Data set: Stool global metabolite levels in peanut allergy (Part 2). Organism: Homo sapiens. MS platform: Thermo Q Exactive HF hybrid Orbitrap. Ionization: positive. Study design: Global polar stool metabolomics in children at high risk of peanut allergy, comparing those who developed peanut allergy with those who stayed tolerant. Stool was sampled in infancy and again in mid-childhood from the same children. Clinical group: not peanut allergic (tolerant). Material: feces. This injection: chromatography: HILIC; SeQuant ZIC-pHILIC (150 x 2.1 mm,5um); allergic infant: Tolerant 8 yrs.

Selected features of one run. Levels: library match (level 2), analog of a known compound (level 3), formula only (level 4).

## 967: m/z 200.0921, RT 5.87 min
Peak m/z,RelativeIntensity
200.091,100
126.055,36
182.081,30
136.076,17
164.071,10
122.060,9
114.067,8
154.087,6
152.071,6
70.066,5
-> Ion C9H14NO4+, likely [M+H]+ of C9H13NO4; structure open. Confidence 0.84.
Ranked candidates for C9H13NO4 [M+H]+: Cc1ncc(CO)c(C(O)CO)c1O (in silico) (0.15); 1-(3-hydroxy-6-methyl-2-pyridinyl)propane-1,2,3-triol, Cc1ccc(O)c(C(O)C(O)CO)n1 (0.05); CC(=O)C1=CC(=O)CC(O)C(CO)N1 (0.04); not listed (0.76)
Peak formulas, by exact mass: 70.066 C4H8N+; 122.060 C7H8NO+ (loss of C2H6O3); 126.055 C6H8NO2+ (loss of C3H6O2); 136.076 C8H10NO+ (loss of CH2O2 + H2O); 152.071 C8H10NO2+ (loss of CH4O2); 154.087 C8H12NO2+ (loss of CH2O2); 164.071 C9H10NO2+ (loss of 2 H2O); 182.081 C9H12NO3+ (loss of H2O); 200.091 precursor

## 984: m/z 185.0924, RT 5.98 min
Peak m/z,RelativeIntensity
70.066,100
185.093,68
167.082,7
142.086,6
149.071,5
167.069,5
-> Ion formula C8H13N2O3+; adduct and structure open. Confidence 0.96.
Peak formulas, by exact mass: 70.066 C4H8N+; 142.086 C7H12NO2+ (loss of HNCO); 149.071 C8H9N2O+ (loss of 2 H2O); 167.082 C8H11N2O2+ (loss of H2O); 185.093 precursor

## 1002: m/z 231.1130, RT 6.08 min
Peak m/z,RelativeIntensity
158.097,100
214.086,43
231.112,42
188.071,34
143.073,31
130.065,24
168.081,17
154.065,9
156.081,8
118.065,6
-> Level 2: Tetrahydroharman-3-carboxylic acid | C13H14N2O2 | [M+H]+ | CC1NC(C(=O)O)Cc2c1[nH]c1ccccc21.
Peak formulas, by exact mass: 118.065 C8H8N+; 130.065 C9H8N+ indolylmethyl (quinolinium); 143.073 C10H9N+•; 154.065 C11H8N+ (loss of C2H7NO2); 156.081 C11H10N+ (loss of C2H5NO2); 158.097 C11H12N+ (loss of C2H3NO2); 168.081 C12H10N+ (loss of CH5NO2); 188.071 C11H10NO2+ (loss of C2H5N); 214.086 C13H12NO2+ (loss of NH3); 231.112 precursor

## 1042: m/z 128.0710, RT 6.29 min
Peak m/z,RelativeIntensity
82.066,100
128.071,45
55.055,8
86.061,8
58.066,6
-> Ion formula C6H10NO2+; adduct and structure open. Confidence 1.00.
Ranked candidates: O=C(O)C1=NCCCC1 as [M+H]+ (0.16); Isoguvacine, O=C(O)C1=CCNCC1 as [M+H]+ (0.07); O=C(O)C1CCC(O)CN1 as [M+H-H2O]+ (0.04); 4-Methylene-proline, C=C1CNC(C(=O)O)C1 as [M+H]+ (0.04); not listed (0.69)
Peak formulas, by exact mass: 55.055 C4H7+ (loss of C2H3NO2); 58.066 C3H8N+ (loss of C3H2O2); 82.066 C5H8N+ (loss of CH2O2); 86.061 C4H8NO+ (loss of C2H2O); 128.071 precursor

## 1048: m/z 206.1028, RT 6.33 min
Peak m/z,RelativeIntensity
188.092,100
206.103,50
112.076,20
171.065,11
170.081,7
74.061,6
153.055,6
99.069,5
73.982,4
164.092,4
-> Tentative composition C8H16NO5+. Confidence 0.89.
Ranked candidates for C8H15NO5 [M+H]+: 1-Deoxy-N-acetylglucosamine, CC(=O)NC1COC(CO)C(O)C1O (0.12); not listed (0.88)
Peak formulas, by exact mass: 74.061 C3H8NO+; 112.076 C6H10NO+ (loss of C2H6O4); 153.055 C8H9O3+ (loss of 2 H2O + NH3); 164.092 C6H14NO4+ (loss of C2H2O); 170.081 C8H12NO3+ (loss of 2 H2O); 171.065 C8H11O4+ (loss of H2O + NH3); 188.092 C8H14NO4+ (loss of H2O); 206.103 precursor

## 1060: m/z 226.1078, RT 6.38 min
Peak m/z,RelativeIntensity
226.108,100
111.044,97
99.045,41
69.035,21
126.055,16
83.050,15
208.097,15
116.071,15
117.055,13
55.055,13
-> Ion C11H16NO4+, likely [M+H]+ of C11H15NO4; structure open. Confidence 0.92.
Ranked candidates for C11H15NO4 [M+H]+: O=C(O)C1CCCN1Cc1ccc(CO)o1 (0.45); not listed (0.55)
Peak formulas, by exact mass: 55.055 C4H7+; 69.035 C4H5O+; 83.050 C5H7O+; 99.045 C5H7O2+; 111.044 C6H7O2+; 116.071 C5H10NO2+; 117.055 C5H9O3+; 126.055 C6H8NO2+; 208.097 C11H14NO3+ (loss of H2O); 226.108 precursor

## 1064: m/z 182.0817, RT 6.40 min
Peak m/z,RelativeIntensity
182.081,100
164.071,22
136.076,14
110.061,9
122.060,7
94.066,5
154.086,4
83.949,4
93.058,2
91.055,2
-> Ion formula C9H12NO3+; adduct and structure open. Confidence 0.99.
Peak formulas, by exact mass: 91.055 C7H7+ (loss of C2H5NO3); 93.058 C6H7N+•; 94.066 C6H8N+ (loss of C3H4O3); 110.061 C6H8NO+ (loss of C3H4O2); 122.060 C7H8NO+ (loss of C2H4O2); 136.076 C8H10NO+ (loss of CH2O2); 154.086 C8H12NO2+ (loss of CO); 164.071 C9H10NO2+ (loss of H2O); 182.081 precursor

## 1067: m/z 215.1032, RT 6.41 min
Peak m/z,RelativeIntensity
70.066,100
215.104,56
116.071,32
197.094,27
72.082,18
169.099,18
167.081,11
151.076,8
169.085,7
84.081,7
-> Ion C9H15N2O4+, likely [M+H]+ of C9H14N2O4; structure open. Confidence 0.82.
Peak formulas, by exact mass: 70.066 C4H8N+; 72.082 C4H10N+; 84.081 C5H10N+; 116.071 C5H10NO2+ (loss of C4H5NO2); 167.081 C8H11N2O2+ (loss of CH4O2); 215.104 precursor

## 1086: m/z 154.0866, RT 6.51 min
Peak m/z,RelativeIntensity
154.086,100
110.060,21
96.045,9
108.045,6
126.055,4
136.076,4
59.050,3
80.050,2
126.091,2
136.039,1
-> Ion formula C8H12NO2+; adduct and structure open. Confidence 1.00.
Peak formulas, by exact mass: 59.050 C3H7O+ (loss of C5H5NO); 80.050 C5H6N+ (loss of C3H6O2); 96.045 C5H6NO+ (loss of C3H6O); 108.045 C6H6NO+ (loss of C2H6O); 110.060 C6H8NO+ (loss of C2H4O); 126.055 C6H8NO2+ (loss of C2H4); 126.091 C7H12NO+ (loss of CO); 136.076 C8H10NO+ (loss of H2O); 154.086 precursor

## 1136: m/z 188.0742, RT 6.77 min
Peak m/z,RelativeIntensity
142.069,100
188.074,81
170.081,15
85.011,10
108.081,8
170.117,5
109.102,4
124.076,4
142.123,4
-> Ion C8H14NO2S+, likely [M+H]+ of C8H13NO2S; structure open. Likely class: Carboxylic acids and derivatives. Confidence 0.71.
Ranked candidates for C8H13NO2S [M+H]+: CCC(C(=O)O)N1CCCC1=S (in silico) (0.07); 1-thia-4-azaspiro[4.4]nonane-3-carboxylic acid, O=C(O)C1CSC2(CCCC2)N1 (0.04); 2-butan-2-yl-4,5-dihydro-1,3-thiazole-4-carboxylic acid, CCC(C)C1=NC(C(=O)O)CS1 (0.03); not listed (0.86)
Peak formulas, by exact mass: 85.011 C4H5S+; 108.081 C7H10N+ (loss of CH4O2S); 109.102 C8H13+ (loss of HNO2S); 142.069 C7H12NS+ (loss of CH2O2); 188.074 precursor

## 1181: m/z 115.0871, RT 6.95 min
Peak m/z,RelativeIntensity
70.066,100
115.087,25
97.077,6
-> Ion C5H11N2O+, likely [M+H]+ of C5H10N2O; structure open. Likely class: Carboxylic acids and derivatives. Confidence 0.96.
Ranked candidates: 3-aminopiperidin-2-one, NC1CCCNC1=O as [M+H]+ (0.43); Ornithine, NCCCC(N)C(=O)O as [M+H-H2O]+ (0.26); not listed (0.31)
Peak formulas, by exact mass: 70.066 C4H8N+ (loss of CH3NO); 97.077 C5H9N2+ (loss of H2O); 115.087 precursor

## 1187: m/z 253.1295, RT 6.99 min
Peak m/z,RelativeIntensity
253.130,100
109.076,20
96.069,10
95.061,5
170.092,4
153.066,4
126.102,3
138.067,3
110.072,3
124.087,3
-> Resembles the [M+H]+ spectrum of Anserine (Cn1cncc1CC(N=C(O)CCN)C(=O)O, m/z 241.1295); the precursor differs by +C. (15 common, 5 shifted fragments) Likely C11H16N4O3, observed as [M+H]+. Treat the relationship as a lead only.
Peak formulas, by exact mass: 95.061 C5H7N2+; 109.076 C6H9N2+; 124.087 C6H10N3+; 126.102 C6H12N3+; 153.066 C7H9N2O2+; 170.092 C7H12N3O2+ (loss of C4H5NO); 253.130 precursor

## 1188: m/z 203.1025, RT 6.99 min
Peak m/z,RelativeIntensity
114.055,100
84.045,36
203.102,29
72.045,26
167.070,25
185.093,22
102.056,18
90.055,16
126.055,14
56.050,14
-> Ion formula C8H15N2O4+; adduct and structure open. Likely class: Carboxylic acids and derivatives. Confidence 1.00.
Peak formulas, by exact mass: 56.050 C3H6N+; 72.045 C3H6NO+; 84.045 C4H6NO+; 90.055 C3H8NO2+; 102.056 C4H8NO2+; 114.055 C5H8NO2+ (loss of C3H7NO2); 126.055 C6H8NO2+ (loss of C2H7NO2); 185.093 C8H13N2O3+ (loss of H2O); 203.102 precursor

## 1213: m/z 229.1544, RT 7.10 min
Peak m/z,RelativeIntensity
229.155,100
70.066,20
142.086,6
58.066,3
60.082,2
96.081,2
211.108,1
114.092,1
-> Ion formula C11H21N2O3+; adduct and structure open. Likely class: Carboxylic acids and derivatives. Confidence 0.99.
Ranked candidates for C11H20N2O3 [M]+: Tmap, CC(C(=O)N1CCCC1C(=O)[O-])[N+](C)(C)C (0.30); not listed (0.70)
Peak formulas, by exact mass: 58.066 C3H8N+; 60.082 C3H10N+; 70.066 C4H8N+; 96.081 C6H10N+; 114.092 C6H12NO+; 142.086 C7H12NO2+ (loss of C4H9NO); 229.155 precursor

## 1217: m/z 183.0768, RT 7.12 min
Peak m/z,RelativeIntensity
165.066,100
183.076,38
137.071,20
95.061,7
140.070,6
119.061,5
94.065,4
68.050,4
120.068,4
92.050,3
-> Ion C8H11N2O3+, likely [M+H]+ of C8H10N2O3; structure open. Confidence 0.90.
Peak formulas, by exact mass: 68.050 C4H6N+; 94.065 C6H8N+ (loss of C2H3NO3); 95.061 C5H7N2+ (loss of C3H4O3); 119.061 C7H7N2+ (loss of CH2O2 + H2O); 137.071 C7H9N2O+ (loss of CH2O2); 140.070 C7H10NO2+ (loss of HNCO); 165.066 C8H9N2O2+ (loss of H2O); 183.076 precursor

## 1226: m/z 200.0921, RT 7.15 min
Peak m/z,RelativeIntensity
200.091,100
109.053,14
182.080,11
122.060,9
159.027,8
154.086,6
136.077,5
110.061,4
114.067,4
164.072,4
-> Ion C9H14NO4+, likely [M+H]+ of C9H13NO4; structure open. Confidence 0.91.
Peak formulas, by exact mass: 109.053 C6H7NO+•; 110.061 C6H8NO+ (loss of C3H6O3); 122.060 C7H8NO+ (loss of C2H6O3); 136.077 C8H10NO+ (loss of CH2O2 + H2O); 154.086 C8H12NO2+ (loss of CH2O2); 164.072 C9H10NO2+ (loss of 2 H2O); 200.091 precursor

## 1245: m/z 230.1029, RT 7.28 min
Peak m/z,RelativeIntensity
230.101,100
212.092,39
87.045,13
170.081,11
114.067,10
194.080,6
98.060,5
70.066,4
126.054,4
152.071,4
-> Unassigned.

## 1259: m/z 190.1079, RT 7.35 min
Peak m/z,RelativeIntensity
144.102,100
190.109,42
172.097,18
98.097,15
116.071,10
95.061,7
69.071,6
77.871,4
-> Ion formula C8H16NO4+; adduct and structure open. Confidence 1.00.
Peak formulas, by exact mass: 69.071 C5H9+; 98.097 C6H12N+ (loss of C2H4O4); 116.071 C5H10NO2+ (loss of C3H6O2); 144.102 C7H14NO2+ (loss of CH2O2); 172.097 C8H14NO3+ (loss of H2O); 190.109 precursor

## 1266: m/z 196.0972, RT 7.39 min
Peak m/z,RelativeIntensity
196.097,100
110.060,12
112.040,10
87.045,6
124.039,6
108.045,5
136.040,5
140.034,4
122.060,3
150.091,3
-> Ion C10H14NO3+, likely [M+H]+ of C10H13NO3; structure open. Confidence 0.85.
Peak formulas, by exact mass: 87.045 C4H7O2+; 108.045 C6H6NO+ (loss of C4H8O2); 110.060 C6H8NO+ (loss of C4H6O2); 112.040 C5H6NO2+ (loss of C5H8O); 122.060 C7H8NO+ (loss of C3H6O2); 124.039 C6H6NO2+ (loss of C4H8O); 136.040 C7H6NO2+ (loss of C3H8O); 140.034 C6H6NO3+ (loss of C4H8); 150.091 C9H12NO+ (loss of CH2O2); 196.097 precursor

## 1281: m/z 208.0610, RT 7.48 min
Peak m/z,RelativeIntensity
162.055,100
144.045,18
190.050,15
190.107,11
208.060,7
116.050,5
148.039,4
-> Ion C10H10NO4+, likely [M+H]+ of C10H9NO4; structure open. Confidence 0.96.
Ranked candidates for C10H9NO4 [M+H]+: 2-(6-hydroxy-2-oxo-1,3-dihydroindol-3-yl)acetic acid, O=C(O)CC1C(=O)Nc2cc(O)ccc21 (0.08); 2-(7-hydroxy-2-oxo-1,3-dihydroindol-3-yl)acetic acid, O=C(O)CC1C(=O)Nc2c(O)cccc21 (0.07); 2-(5-hydroxy-2-oxo-1,3-dihydroindol-3-yl)acetic acid, O=C(O)CC1C(=O)Nc2ccc(O)cc21 (in silico) (0.05); not listed (0.80)
Peak formulas, by exact mass: 116.050 C8H6N+ (loss of C2H4O4); 144.045 C9H6NO+ (loss of CH2O2 + H2O); 162.055 C9H8NO2+ (loss of CH2O2); 190.050 C10H8NO3+ (loss of H2O); 208.060 precursor

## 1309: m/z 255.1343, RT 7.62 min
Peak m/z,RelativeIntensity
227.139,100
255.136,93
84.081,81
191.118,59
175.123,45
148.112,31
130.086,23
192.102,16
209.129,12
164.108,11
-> Ion formula C12H19N2O4+; adduct and structure open. Likely class: Carboxylic acids and derivatives. Confidence 0.99.
Ranked candidates for C12H18N2O4 [M+H]+: Furosine, NC(CCCCNCC(=O)c1ccco1)C(=O)O (0.06); pyrraline, NC(CCCCn1c(C=O)ccc1CO)C(=O)O (0.04); not listed (0.90)
Peak formulas, by exact mass: 84.081 C5H10N+; 130.086 C6H12NO2+; 148.112 C10H14N+; 164.108 C10H14NO+ (loss of C2H5NO3); 175.123 C11H15N2+ (loss of CH4O4); 191.118 C11H15N2O+ (loss of CH2O2 + H2O); 192.102 C11H14NO2+ (loss of CH5NO2); 209.129 C11H17N2O2+ (loss of CH2O2); 227.139 C11H19N2O3+ (loss of CO); 255.136 precursor

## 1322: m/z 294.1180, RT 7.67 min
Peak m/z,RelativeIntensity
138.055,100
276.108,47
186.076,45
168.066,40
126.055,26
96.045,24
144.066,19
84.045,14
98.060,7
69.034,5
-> N-Acetylmuramic Acid, C11H19NO8, [M+H]+, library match (level 2). SMILES CC(=O)NC1C(O)OC(CO)C(O)C1OC(C)C(=O)O No standard was run, so an isomer is possible. Belongs to Organic oxygen compounds / Organooxygen compounds.
Peak formulas, by exact mass: 84.045 C4H6NO+; 96.045 C5H6NO+; 98.060 C5H8NO+; 126.055 C6H8NO2+; 138.055 C7H8NO2+; 144.066 C6H10NO3+; 168.066 C8H10NO3+; 186.076 C8H12NO4+; 276.108 C11H18NO7+ (loss of H2O)

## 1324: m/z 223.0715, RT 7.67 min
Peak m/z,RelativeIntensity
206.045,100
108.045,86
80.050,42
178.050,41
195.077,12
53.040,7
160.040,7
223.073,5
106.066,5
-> Tentative composition C10H11N2O4+. Confidence 0.64.
Peak formulas, by exact mass: 53.040 C4H5+; 80.050 C5H6N+; 106.066 C7H8N+; 108.045 C6H6NO+; 160.040 C9H6NO2+ (loss of CH5NO2); 178.050 C9H8NO3+ (loss of CH3NO); 195.077 C9H11N2O3+ (loss of CO); 206.045 C10H8NO4+ (loss of NH3); 223.073 precursor

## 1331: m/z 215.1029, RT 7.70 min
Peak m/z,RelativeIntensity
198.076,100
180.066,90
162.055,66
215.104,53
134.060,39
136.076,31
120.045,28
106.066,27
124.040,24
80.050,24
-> Ion formula C9H15N2O4+; adduct and structure open. Confidence 0.99.
Peak formulas, by exact mass: 80.050 C5H6N+; 106.066 C7H8N+; 120.045 C7H6NO+ (loss of C2H9NO3); 124.040 C6H6NO2+ (loss of C3H9NO2); 134.060 C8H8NO+ (loss of CH7NO3); 136.076 C8H10NO+ (loss of CH5NO3); 162.055 C9H8NO2+ (loss of 2 H2O + NH3); 180.066 C9H10NO3+ (loss of H2O + NH3); 198.076 C9H12NO4+ (loss of NH3); 215.104 precursor

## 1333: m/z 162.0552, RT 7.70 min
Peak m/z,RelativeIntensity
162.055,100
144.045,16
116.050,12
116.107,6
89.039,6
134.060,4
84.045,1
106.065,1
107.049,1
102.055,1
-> Ion C9H8NO2+, likely [M+H]+ of C9H7NO2; structure open. Likely class: Quinolines and derivatives. Confidence 0.95.
Ranked candidates for C9H7NO2 [M+H]+: 2,8-Quinolinediol, O=c1ccc2cccc(O)c2[nH]1 (0.07); quinoline-2,6-diol, Oc1ccc2nc(O)ccc2c1 (0.04); Quinoline-4,8-diol, Oc1ccnc2c(O)cccc12 (0.04); not listed (0.85)
Peak formulas, by exact mass: 89.039 C7H5+ (loss of C2H3NO2); 106.065 C7H8N+ (loss of C2O2); 107.049 C7H7O+ (loss of C2HNO); 116.050 C8H6N+ (loss of CH2O2); 134.060 C8H8NO+ (loss of CO); 144.045 C9H6NO+ (loss of H2O); 162.055 precursor

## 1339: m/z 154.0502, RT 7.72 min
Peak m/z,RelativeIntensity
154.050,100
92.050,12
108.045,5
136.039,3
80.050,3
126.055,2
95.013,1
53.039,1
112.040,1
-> Ion C7H8NO3+, likely [M+H]+ of C7H7NO3; structure open. Confidence 0.97.
Ranked candidates for C7H7NO3 [M+H]+: 4-Hydroxy-6-methylnicotinic acid, Cc1cc(=O)c(C(=O)O)c[nH]1 (0.06); 1-methyl-4-oxopyridine-3-carboxylic acid, Cn1ccc(=O)c(C(=O)O)c1 (0.05); not listed (0.89)
Peak formulas, by exact mass: 53.039 C4H5+; 80.050 C5H6N+ (loss of C2H2O3); 92.050 C6H6N+ (loss of CH2O3); 95.013 C5H3O2+ (loss of C2H5NO); 108.045 C6H6NO+ (loss of CH2O2); 112.040 C5H6NO2+ (loss of C2H2O); 126.055 C6H8NO2+ (loss of CO); 136.039 C7H6NO2+ (loss of H2O); 154.050 precursor

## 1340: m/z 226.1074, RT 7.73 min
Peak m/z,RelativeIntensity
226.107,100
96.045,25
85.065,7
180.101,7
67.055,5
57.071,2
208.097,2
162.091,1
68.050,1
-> Ion formula C11H16NO4+; adduct and structure open. Confidence 0.99.
Ranked candidates for C11H15NO4 [M+H]+: O=C(O)C1CCCN1Cc1ccc(CO)o1 (0.11); not listed (0.89)
Peak formulas, by exact mass: 57.071 C4H9+; 67.055 C5H7+; 85.065 C5H9O+; 96.045 C5H6NO+; 208.097 C11H14NO3+ (loss of H2O); 226.107 precursor

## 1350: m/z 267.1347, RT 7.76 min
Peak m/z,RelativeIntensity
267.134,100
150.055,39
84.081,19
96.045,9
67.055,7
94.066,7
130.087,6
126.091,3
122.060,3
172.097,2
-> Ion formula C13H19N2O4+; adduct and structure open. Confidence 0.97.
Ranked candidates for C13H18N2O4 [M+H]+: 4-[[(5S)-5-amino-5-carboxypentyl]amino]benzoic acid, NC(CCCCNc1ccc(C(=O)O)cc1)C(=O)O (0.07); CC(C)C(NC(=O)CCn1cccc1C=O)C(=O)O (0.06); not listed (0.87)
Peak formulas, by exact mass: 67.055 C5H7+; 84.081 C5H10N+; 94.066 C6H8N+; 96.045 C5H6NO+; 122.060 C7H8NO+; 126.091 C7H12NO+; 130.087 C6H12NO2+; 150.055 C8H8NO2+; 172.097 C8H14NO3+ (loss of C5H5NO); 267.134 precursor

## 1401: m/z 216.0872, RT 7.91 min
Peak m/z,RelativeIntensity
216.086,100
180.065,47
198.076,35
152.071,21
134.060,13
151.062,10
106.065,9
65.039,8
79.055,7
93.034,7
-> Ion C9H14NO5+, likely [M+H]+ of C9H13NO5; structure open. Confidence 0.83.
Ranked candidates for C9H13NO5 [M+H]+: 2,4,5,6-tetrakis(hydroxymethyl)pyridin-3-ol, OCc1nc(CO)c(CO)c(CO)c1O (0.13); OCc1cnc(CO)c(O)c1C(O)CO (in silico) (0.09); Cc1ncc(CO)c(C(O)C(O)O)c1O (in silico) (0.05); not listed (0.73)
Peak formulas, by exact mass: 65.039 C5H5+; 79.055 C6H7+; 93.034 C6H5O+; 106.065 C7H8N+; 134.060 C8H8NO+ (loss of CH6O4); 151.062 C8H9NO2+•; 152.071 C8H10NO2+ (loss of CH2O2 + H2O); 180.065 C9H10NO3+ (loss of 2 H2O); 198.076 C9H12NO4+ (loss of H2O); 216.086 precursor

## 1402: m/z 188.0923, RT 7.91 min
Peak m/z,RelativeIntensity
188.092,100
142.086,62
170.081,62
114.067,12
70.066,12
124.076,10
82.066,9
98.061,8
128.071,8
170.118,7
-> Ion C8H14NO4+, likely [M+H]+ of C8H13NO4; structure open. Likely class: Carboxylic acids and derivatives. Confidence 0.92.
Peak formulas, by exact mass: 70.066 C4H8N+; 82.066 C5H8N+; 98.061 C5H8NO+ (loss of C3H6O3); 124.076 C7H10NO+ (loss of CH2O2 + H2O); 128.071 C6H10NO2+ (loss of C2H4O2); 142.086 C7H12NO2+ (loss of CH2O2); 170.081 C8H12NO3+ (loss of H2O); 188.092 precursor

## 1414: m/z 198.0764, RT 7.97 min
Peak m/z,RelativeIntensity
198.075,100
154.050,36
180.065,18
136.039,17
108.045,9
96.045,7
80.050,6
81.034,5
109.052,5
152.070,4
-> Ion formula C9H12NO4+; adduct and structure open. Confidence 0.99.
Peak formulas, by exact mass: 80.050 C5H6N+; 81.034 C5H5O+; 96.045 C5H6NO+; 108.045 C6H6NO+ (loss of C3H6O3); 109.052 C6H7NO+•; 136.039 C7H6NO2+ (loss of C2H6O2); 152.070 C8H10NO2+ (loss of CH2O2); 154.050 C7H8NO3+ (loss of C2H4O); 198.075 precursor

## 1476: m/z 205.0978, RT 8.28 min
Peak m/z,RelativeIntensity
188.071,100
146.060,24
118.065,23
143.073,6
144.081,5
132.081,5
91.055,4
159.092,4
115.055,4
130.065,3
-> Putatively Tryptophan (C11H12N2O2, [M+H]+): NC(Cc1c[nH]c2ccccc12)C(=O)O Ambiguous: O=C(O)CNCc1c[nH]c2ccccc12 fits too. (Organoheterocyclic compounds > Indoles and derivatives).
Peak formulas, by exact mass: 91.055 C7H7+; 115.055 C9H7+ (loss of C2H6N2O2); 118.065 C8H8N+ (loss of C3H5NO2); 130.065 C9H8N+ (loss of C2H5NO2); 132.081 C9H10N+ (loss of C2H3NO2); 144.081 C10H10N+ (loss of CH3NO2); 146.060 C9H8NO+ (loss of C2H5NO); 159.092 C10H11N2+ (loss of CH2O2); 188.071 C11H10NO2+ (loss of NH3)

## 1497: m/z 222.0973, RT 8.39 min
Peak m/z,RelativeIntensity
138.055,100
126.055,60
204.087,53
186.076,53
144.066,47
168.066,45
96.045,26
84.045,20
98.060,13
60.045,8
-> [M+H]+ of N-acetylglucosamine (C8H15NO6); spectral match. CC(O)=NC1C(O)OC(CO)C(O)C1O Could also be N-Acetyl-D-Mannosamine (CC(O)=NC(C=O)C(O)C(O)C(O)CO). Compound class: Organic oxygen compounds > Organooxygen compounds.
Peak formulas, by exact mass: 60.045 C2H6NO+; 84.045 C4H6NO+; 96.045 C5H6NO+; 98.060 C5H8NO+; 126.055 C6H8NO2+ (loss of C2H8O4); 138.055 C7H8NO2+ (loss of CH8O4); 144.066 C6H10NO3+ (loss of C2H6O3); 168.066 C8H10NO3+ (loss of 3 H2O); 186.076 C8H12NO4+ (loss of 2 H2O); 204.087 C8H14NO5+ (loss of H2O)

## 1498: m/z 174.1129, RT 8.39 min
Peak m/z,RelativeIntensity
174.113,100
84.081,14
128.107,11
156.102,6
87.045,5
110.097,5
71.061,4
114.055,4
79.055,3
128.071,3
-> Ion C8H16NO3+, likely [M+H]+ of C8H15NO3; structure open. Confidence 0.83.
Peak formulas, by exact mass: 79.055 C6H7+ (loss of C2H9NO3); 84.081 C5H10N+ (loss of C3H6O3); 87.045 C4H7O2+ (loss of C4H9NO); 110.097 C7H12N+ (loss of CH2O2 + H2O); 114.055 C5H8NO2+ (loss of C3H8O); 128.071 C6H10NO2+ (loss of C2H6O); 128.107 C7H14NO+ (loss of CH2O2); 156.102 C8H14NO2+ (loss of H2O); 174.113 precursor

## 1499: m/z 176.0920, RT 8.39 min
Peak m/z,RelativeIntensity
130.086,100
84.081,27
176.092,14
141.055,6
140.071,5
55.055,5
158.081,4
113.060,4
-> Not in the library, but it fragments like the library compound (CC(NC(C(=O)O)C(C)O)C(=O)O) offset by -15.9949 = -O. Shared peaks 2, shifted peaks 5. Likely C7H13NO4, observed as [M+H]+. Most simply one oxygen fewer (a deoxy form), position undetermined. The link is tentative.
Peak formulas, by exact mass: 84.081 C5H10N+ (loss of C2H4O4); 130.086 C6H12NO2+ (loss of CH2O2); 140.071 C7H10NO2+ (loss of 2 H2O); 158.081 C7H12NO3+ (loss of H2O); 176.092 precursor

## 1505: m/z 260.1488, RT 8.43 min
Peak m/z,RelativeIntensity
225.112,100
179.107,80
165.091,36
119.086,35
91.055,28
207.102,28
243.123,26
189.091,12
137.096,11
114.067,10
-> Ion C12H22NO5+, likely [M+NH4]+ of C12H18O5; structure open. Confidence 0.96.
Peak formulas, by exact mass: 91.055 C7H7+; 119.086 C9H11+; 137.096 C9H13O+; 165.091 C10H13O2+ (loss of C2H9NO3); 179.107 C11H15O2+ (loss of CH7NO3); 189.091 C12H13O2+ (loss of H9NO3); 207.102 C12H15O3+ (loss of 2 H2O + NH3); 225.112 C12H17O4+ (loss of H2O + NH3); 243.123 C12H19O5+ (loss of NH3)

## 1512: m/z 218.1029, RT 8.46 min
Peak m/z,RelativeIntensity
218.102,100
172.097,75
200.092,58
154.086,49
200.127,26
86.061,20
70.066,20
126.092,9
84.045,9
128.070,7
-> Ion C9H16NO5+, likely [M+H]+ of C9H15NO5; structure open. Likely class: Carboxylic acids and derivatives. Confidence 0.97.
Peak formulas, by exact mass: 70.066 C4H8N+; 84.045 C4H6NO+; 86.061 C4H8NO+; 126.092 C7H12NO+ (loss of C2H4O4); 128.070 C6H10NO2+ (loss of C3H6O3); 154.086 C8H12NO2+ (loss of CH2O2 + H2O); 172.097 C8H14NO3+ (loss of CH2O2); 200.092 C9H14NO4+ (loss of H2O); 218.102 precursor

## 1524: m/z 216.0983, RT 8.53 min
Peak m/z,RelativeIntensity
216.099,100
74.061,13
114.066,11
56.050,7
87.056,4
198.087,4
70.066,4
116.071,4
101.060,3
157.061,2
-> Tentative composition C8H14N3O4+. Confidence 0.90.
Peak formulas, by exact mass: 56.050 C3H6N+; 70.066 C4H8N+; 74.061 C3H8NO+; 87.056 C3H7N2O+; 101.060 C5H9O2+; 114.066 C4H8N3O+; 157.061 C6H9N2O3+ (loss of C2H5NO); 198.087 C8H12N3O3+ (loss of H2O); 216.099 precursor
